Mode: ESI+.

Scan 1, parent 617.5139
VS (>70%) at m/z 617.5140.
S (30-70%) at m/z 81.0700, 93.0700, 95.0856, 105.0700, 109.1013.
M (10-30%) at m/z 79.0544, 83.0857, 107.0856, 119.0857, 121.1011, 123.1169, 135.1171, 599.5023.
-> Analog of DG 36:6; mass difference +4.0313, +H4. Formula C39H68O5, [M+H]+. Most simply four more hydrogens, position undetermined. The scaffold is a hypothesis. It comes off at 780 s.
Assigned peaks: 79.0544 = C6H7+; 81.0700 = C6H9+; 83.0857 = C6H11+; 93.0700 = C7H9+; 95.0856 = C7H11+; 105.0700 = C8H9+; 107.0856 = C8H11+; 109.1013 = C8H13+; 119.0857 = C9H11+; 121.1011 = C9H13+; 123.1169 = C9H15+; 135.1171 = C10H15+; 617.5140 = precursor

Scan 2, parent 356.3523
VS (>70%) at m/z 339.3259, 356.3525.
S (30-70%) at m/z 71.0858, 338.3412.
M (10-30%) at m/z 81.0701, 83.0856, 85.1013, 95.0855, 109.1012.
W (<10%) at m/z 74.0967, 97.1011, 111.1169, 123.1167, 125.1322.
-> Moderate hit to Arachidoyl Ethanolamide, CCCCCCCCCCCCCCCCCCCC(=O)NCCO; C22H45NO2 as [M+H]+. The formula is firmer than the structure. Chain, branch and double-bond positions are not determined. It comes off at 794 s.
Assigned peaks: 71.0858 = C5H11+; 81.0701 = C6H9+; 83.0856 = C6H11+; 85.1013 = C6H13+; 95.0855 = C7H11+; 97.1011 = C7H13+; 109.1012 = C8H13+; 338.3412 = C22H44NO+; 339.3259 = C22H43O2+; 356.3525 = precursor

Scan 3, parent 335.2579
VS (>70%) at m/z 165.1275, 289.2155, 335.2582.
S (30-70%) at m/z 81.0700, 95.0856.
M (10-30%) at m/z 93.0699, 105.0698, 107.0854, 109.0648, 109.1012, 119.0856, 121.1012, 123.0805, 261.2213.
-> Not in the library, but it fragments like FA 18:3 ethyl ester offset by +27.9949 = +CO. Likely C21H34O3, observed as [M+H]+. The formula is firmer than the structure. It comes off at 796 s.
Assigned peaks: 81.0700 = C6H9+; 93.0699 = C7H9+; 95.0856 = C7H11+; 105.0698 = C8H9+; 107.0854 = C8H11+; 109.0648 = C7H9O+; 109.1012 = C8H13+; 119.0856 = C9H11+; 121.1012 = C9H13+; 123.0805 = C8H11O+; 165.1275 = C11H17O+; 261.2213 = C18H29O+; 289.2155 = C19H29O2+; 335.2582 = precursor

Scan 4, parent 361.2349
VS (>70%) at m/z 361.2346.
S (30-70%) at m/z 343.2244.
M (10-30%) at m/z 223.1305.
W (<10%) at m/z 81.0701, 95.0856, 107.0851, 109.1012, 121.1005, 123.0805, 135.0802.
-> C20H34NaO4+; most likely C20H34O4 as [M+Na]+. No structure assigned. Confidence 0.96. It comes off at 811 s.
Assigned peaks: 109.1012 = C8H13+; 223.1305 = C11H20NaO3+; 343.2244 = C20H32NaO3+; 361.2346 = precursor

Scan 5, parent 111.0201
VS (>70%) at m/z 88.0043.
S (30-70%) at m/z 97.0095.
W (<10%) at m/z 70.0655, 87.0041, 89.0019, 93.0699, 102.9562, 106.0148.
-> Not annotated. It comes off at 834 s.

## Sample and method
Source: Solanum lycopersicum
Instrument: Q Exactive
This injection: material: Seedling; method: Scherzo column, positive ESI, Q Exactive; extract: methanol-water (1:1); time: 3 days post planting
Dataset: Tomato Endophyte Positive Mode
